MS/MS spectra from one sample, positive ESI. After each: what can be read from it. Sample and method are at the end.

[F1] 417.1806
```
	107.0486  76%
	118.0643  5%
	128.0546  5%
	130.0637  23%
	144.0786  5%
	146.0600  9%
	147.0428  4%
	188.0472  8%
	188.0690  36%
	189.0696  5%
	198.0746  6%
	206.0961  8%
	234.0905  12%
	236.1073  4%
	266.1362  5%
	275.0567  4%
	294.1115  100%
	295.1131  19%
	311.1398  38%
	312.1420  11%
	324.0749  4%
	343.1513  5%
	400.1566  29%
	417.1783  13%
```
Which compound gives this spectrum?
C25H25N2O4+; most likely C25H24N2O4 as [M+H]+. No structure assigned. Confidence 0.93. Observed at 166 s.
Fragment ions: 417.1783: C25H25N2O4+ (precursor) | 311.1398: C18H19N2O3+ (loss of C7H6O) | 294.1115: C18H16NO3+ (loss of C7H9NO) | 236.1073: C16H14NO+ (loss of C9H11NO3) | 234.0905: C16H12NO+ (loss of C9H13NO3) | 206.0961: C15H12N+ | 198.0746: C9H12NO4+ | 188.0690: C11H10NO2+ | 147.0428: C9H7O2+ | 146.0600: C9H8NO+ | 130.0637: C9H8N+ | 118.0643: C8H8N+ | 107.0486: C7H7O+

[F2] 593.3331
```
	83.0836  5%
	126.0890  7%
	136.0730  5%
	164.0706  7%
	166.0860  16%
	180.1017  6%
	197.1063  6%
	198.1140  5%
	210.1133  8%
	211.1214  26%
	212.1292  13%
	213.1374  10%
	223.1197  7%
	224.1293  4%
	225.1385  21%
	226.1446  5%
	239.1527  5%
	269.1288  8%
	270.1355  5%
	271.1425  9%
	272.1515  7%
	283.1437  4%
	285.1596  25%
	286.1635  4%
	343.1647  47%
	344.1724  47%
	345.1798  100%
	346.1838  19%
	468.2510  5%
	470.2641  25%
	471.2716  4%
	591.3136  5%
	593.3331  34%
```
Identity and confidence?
C33H45N4O6+; most likely C33H44N4O6 as [M+H]+. No structure assigned. Class: Tetrapyrroles and derivatives. Confidence 0.91. Observed at 171 s.
Candidates for C33H44N4O6 [M+H]+, with the chance of each: CCC1=C(C)C(=O)NC1CC1=NC(=Cc2[nH]c(CC3NC(=O)C(CC)C3C)c(C)c2CCC(=O)O)C(CCC(=O)O)=C1C (in silico), p=13% | not listed, p=87%
Fragment ions: 593.3331: C33H45N4O6+ (precursor) | 470.2641: C26H36N3O5+ (loss of C7H9NO) | 468.2510: C31H34NO3+ (loss of C2H11N3O3) | 345.1798: C19H25N2O4+ | 343.1647: C19H23N2O4+ | 285.1596: C17H21N2O2+ | 283.1437: C17H19N2O2+ | 271.1425: C16H19N2O2+ | 269.1288: C16H17N2O2+ | 239.1527: C16H19N2+ | 225.1385: C15H17N2+ | 213.1374: C14H17N2+ | 212.1292: C14H16N2+• | 211.1214: C14H15N2+ | 197.1063: C13H13N2+ | 180.1017: C10H14NO2+ | 166.0860: C9H12NO2+ | 164.0706: C9H10NO2+

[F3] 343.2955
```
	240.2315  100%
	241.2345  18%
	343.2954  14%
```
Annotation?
Composition C19H39N2O3+; not identified further. Confidence 1.00. Observed at 210 s.
Fragment ions: 343.2954: C19H39N2O3+ (precursor) | 240.2315: C15H30NO+ (loss of C4H9NO2)

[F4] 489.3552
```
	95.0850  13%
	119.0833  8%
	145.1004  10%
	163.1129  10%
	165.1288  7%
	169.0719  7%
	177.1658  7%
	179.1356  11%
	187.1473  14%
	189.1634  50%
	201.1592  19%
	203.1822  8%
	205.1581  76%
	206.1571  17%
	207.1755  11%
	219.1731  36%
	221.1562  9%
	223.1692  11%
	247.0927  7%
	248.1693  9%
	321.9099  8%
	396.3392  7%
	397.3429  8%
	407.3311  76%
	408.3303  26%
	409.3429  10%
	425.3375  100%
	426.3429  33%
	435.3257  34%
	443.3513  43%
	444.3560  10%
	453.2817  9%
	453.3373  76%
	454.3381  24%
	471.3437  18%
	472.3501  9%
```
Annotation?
C30H49O5+; most likely C30H48O5 as [M+H]+. No structure assigned. Class: Prenol lipids. Confidence 0.92. Observed at 223 s.
Candidates for C30H48O5 [M+H]+, with the chance of each: euscaphic acid, CC1CCC2(C(=O)O)CCC3(C)C(=CCC4C5(C)CC(O)C(O)C(C)(C)C5CCC43C)C2C1(C)O, p=8% | bayogenin, CC1(C)CCC2(C(=O)O)CCC3(C)C(=CCC4C5(C)CC(O)C(O)C(C)(CO)C5CCC43C)C2C1, p=6% | Asiatic Acid, CC1CCC2(C(=O)O)CCC3(C)C(=CCC4C5(C)CC(O)C(O)C(C)(CO)C5CCC43C)C2C1C, p=6% | Madasiatic acid, CC1CCC2(C(=O)O)CCC3(C)C(=CCC4C5(C)CC(O)C(O)C(C)(C)C5C(O)CC43C)C2C1C, p=6% | not listed, p=74%
Fragment ions: 471.3437: C30H47O4+ (loss of H2O) | 453.3373: C30H45O3+ (loss of 2 H2O) | 443.3513: C29H47O3+ (loss of CH2O2) | 435.3257: C30H43O2+ (loss of 3 H2O) | 425.3375: C29H45O2+ (loss of CH2O2 + H2O) | 409.3429: C29H45O+ (loss of CH4O4) | 407.3311: C29H43O+ (loss of CH6O4) | 397.3429: C28H45O+ (loss of C2H4O4) | 223.1692: C14H23O2+ | 219.1731: C15H23O+ | 205.1581: C14H21O+ | 189.1634: C14H21+ | 187.1473: C14H19+ | 145.1004: C11H13+ | 95.0850: C7H11+

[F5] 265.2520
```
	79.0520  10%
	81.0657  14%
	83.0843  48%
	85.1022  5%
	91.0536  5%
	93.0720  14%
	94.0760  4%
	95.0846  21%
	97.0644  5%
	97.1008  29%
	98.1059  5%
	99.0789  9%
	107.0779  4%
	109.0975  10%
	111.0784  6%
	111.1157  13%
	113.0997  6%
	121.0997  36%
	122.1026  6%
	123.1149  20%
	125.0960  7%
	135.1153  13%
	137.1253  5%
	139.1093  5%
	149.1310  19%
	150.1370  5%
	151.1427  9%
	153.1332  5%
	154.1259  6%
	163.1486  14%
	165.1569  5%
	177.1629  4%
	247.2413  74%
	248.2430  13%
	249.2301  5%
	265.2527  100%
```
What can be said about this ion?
Composition C18H33O+; not identified further. Class: Fatty Acyls. Confidence 1.00. Observed at 329 s.
Fragment ions: 265.2527: C18H33O+ (precursor) | 247.2413: C18H31+ (loss of H2O) | 177.1629: C13H21+ (loss of C5H12O) | 163.1486: C12H19+ (loss of C6H14O) | 149.1310: C11H17+ (loss of C7H16O) | 135.1153: C10H15+ (loss of C8H18O) | 125.0960: C8H13O+ (loss of C10H20) | 121.0997: C9H13+ (loss of C9H20O) | 111.1157: C8H15+ (loss of C10H18O) | 97.1008: C7H13+ (loss of C11H20O) | 97.0644: C6H9O+ (loss of C12H24) | 95.0846: C7H11+ (loss of C11H22O) | 91.0536: C7H7+ (loss of C11H26O) | 83.0843: C6H11+ (loss of C12H22O)

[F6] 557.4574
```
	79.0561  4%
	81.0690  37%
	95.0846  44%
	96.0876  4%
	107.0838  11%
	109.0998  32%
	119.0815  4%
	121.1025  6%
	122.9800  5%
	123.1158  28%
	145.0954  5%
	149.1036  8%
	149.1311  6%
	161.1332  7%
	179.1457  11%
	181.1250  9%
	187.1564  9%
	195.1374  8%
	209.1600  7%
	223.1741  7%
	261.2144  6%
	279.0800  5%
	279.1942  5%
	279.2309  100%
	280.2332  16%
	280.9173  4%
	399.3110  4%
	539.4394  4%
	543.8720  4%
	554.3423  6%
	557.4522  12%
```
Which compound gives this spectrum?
Composition C36H61O4+; not identified further. Class: Fatty Acyls. Confidence 1.00. Observed at 362 s.
Fragment ions: 557.4522: C36H61O4+ (precursor) | 279.2309: C18H31O2+ | 279.1942: C17H27O3+ | 195.1374: C12H19O2+ | 149.1311: C11H17+ | 123.1158: C9H15+ | 109.0998: C8H13+ | 95.0846: C7H11+ | 81.0690: C6H9+

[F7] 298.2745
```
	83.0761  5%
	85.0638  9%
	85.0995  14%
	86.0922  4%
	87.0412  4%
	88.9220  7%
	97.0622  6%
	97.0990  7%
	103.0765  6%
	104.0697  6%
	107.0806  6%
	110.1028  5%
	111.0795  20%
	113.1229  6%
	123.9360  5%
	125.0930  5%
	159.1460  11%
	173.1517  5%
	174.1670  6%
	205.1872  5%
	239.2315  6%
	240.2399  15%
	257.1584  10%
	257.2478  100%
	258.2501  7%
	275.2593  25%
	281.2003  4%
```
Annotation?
Composition C18H36NO2+; not identified further. Confidence 0.96. Observed at 413 s.
Fragment ions: 257.2478: C16H33O2+ (loss of C2H3N) | 111.0795: C7H11O+ (loss of C11H25NO) | 104.0697: C4H10NO2+ (loss of C14H26) | 85.0638: C5H9O+

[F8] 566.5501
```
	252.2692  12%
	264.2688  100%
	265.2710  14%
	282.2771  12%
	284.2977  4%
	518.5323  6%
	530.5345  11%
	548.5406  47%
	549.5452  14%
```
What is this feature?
Level 3: Cer 18:1;O2/18:0 | C36H71NO3 | [M+H]+. Observed at 508 s.
Fragment ions: 548.5406: C36H70NO2+ (loss of H2O) | 282.2771: C18H36NO+ | 264.2688: C18H34N+ | 252.2692: C17H34N+

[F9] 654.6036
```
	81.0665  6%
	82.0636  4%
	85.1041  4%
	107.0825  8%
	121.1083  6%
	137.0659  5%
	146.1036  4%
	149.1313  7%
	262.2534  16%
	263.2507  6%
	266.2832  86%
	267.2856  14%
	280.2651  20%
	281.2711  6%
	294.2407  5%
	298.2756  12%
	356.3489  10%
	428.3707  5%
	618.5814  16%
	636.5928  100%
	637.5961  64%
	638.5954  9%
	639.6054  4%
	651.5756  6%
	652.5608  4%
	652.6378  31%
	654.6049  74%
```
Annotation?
C40H80NO5+; most likely C40H79NO5 as [M+H]+. No structure assigned. Class: Sphingolipids. Confidence 0.97. Observed at 530 s.
Fragment ions: 654.6049: C40H80NO5+ (precursor) | 636.5928: C40H78NO4+ (loss of H2O) | 618.5814: C40H76NO3+ (loss of 2 H2O) | 428.3707: C25H50NO4+ | 356.3489: C22H46NO2+ | 294.2407: C18H32NO2+ | 266.2832: C18H36N+ | 262.2534: C18H32N+ | 149.1313: C11H17+

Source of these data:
Species: Homo sapiens
Instrument: maXis
Study design: Fecal samples from a twin cohort were analysed by untargeted LC-MS to find non-invasive biomarkers of disease severity in non-alcoholic fatty liver disease. Healthy participants are compared with people with liver cirrhosis.
Method: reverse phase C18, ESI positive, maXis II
Clinical group: healthy
Material: feces
Extract: methanol-water (1:1)
Title: twin study
Keywords: fecal, NAFLD, twins
